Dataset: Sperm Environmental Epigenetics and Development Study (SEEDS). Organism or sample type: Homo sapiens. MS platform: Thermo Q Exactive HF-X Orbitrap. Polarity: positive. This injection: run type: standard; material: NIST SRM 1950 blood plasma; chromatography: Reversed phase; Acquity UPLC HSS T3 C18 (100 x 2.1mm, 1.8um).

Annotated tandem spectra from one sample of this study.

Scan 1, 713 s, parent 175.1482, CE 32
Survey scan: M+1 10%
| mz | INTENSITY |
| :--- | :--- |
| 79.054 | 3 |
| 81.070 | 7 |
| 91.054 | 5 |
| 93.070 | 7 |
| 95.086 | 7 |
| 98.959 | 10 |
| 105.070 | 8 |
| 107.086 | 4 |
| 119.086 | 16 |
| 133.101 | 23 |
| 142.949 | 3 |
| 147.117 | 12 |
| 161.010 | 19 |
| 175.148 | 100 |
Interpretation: Composition C13H19+; not identified further. Confidence 0.99.

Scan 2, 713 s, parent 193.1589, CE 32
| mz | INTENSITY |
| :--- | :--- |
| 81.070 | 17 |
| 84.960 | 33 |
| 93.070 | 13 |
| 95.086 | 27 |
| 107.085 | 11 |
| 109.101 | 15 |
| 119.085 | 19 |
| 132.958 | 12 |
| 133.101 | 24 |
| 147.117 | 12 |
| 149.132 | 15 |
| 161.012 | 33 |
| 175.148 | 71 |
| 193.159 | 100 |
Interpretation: Composition C13H21O+; not identified further. Confidence 0.94.

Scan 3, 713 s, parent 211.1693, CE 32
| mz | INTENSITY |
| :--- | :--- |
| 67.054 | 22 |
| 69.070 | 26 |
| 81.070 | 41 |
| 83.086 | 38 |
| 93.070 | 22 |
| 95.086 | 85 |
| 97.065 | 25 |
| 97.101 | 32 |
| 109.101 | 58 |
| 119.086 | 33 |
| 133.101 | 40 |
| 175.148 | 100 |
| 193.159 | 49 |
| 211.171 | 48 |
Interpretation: Composition C13H23O2+; not identified further. Confidence 1.00.

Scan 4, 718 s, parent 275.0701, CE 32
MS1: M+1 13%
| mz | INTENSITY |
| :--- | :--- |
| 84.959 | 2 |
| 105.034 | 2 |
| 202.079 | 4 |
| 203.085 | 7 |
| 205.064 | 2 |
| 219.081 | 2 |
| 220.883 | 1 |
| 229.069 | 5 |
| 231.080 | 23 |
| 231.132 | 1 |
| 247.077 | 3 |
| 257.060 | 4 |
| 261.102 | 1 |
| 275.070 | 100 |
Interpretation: Composition C18H11O3+; not identified further. Confidence 0.97.
Chance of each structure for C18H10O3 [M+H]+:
  0.28 O=C1OC(=O)c2ccc(-c3ccccc3)c3cccc1c23
  0.05 4-Phenyl-1H,3H-naphtho[1,8-cd]pyran-1,3-dione, O=C1OC(=O)c2c(-c3ccccc3)ccc3cccc1c23
  0.67 something else

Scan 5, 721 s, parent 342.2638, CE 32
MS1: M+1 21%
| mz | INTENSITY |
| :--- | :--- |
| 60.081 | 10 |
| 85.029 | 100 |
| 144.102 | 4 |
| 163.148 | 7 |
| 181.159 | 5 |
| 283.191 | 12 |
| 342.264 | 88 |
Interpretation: Fragments are those of a acylcarnitine. Mass fits CAR 12:1, C19H35NO4, as [M+H]+.

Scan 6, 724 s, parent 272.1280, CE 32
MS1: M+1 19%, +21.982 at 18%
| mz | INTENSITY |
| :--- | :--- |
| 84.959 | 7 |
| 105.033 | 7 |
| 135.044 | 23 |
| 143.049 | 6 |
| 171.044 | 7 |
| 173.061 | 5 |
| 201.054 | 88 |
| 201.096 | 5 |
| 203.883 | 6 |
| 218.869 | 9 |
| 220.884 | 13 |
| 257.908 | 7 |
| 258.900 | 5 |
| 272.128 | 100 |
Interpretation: Composition C16H18NO3+; not identified further. Class: Benzodioxoles. Confidence 1.00.

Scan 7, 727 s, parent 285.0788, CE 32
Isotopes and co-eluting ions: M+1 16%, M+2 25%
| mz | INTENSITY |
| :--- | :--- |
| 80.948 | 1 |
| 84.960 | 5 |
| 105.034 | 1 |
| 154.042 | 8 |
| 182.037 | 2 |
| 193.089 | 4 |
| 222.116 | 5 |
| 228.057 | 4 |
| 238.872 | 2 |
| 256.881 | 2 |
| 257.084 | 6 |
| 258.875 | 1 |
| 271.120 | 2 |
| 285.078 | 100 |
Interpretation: Ion C16H14ClN2O+, likely [M+H]+ of C16H13ClN2O; structure open. Class: Benzodiazepines. Confidence 1.00.

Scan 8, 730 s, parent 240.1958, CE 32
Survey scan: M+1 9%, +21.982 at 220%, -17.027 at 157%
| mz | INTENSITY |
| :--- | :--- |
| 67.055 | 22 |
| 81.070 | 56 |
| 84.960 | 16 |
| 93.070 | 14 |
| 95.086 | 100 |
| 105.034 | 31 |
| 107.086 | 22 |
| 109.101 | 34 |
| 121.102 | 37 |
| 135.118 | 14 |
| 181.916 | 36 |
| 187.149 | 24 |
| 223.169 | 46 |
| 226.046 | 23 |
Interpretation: Composition C14H26NO2+; not identified further. Confidence 0.99.
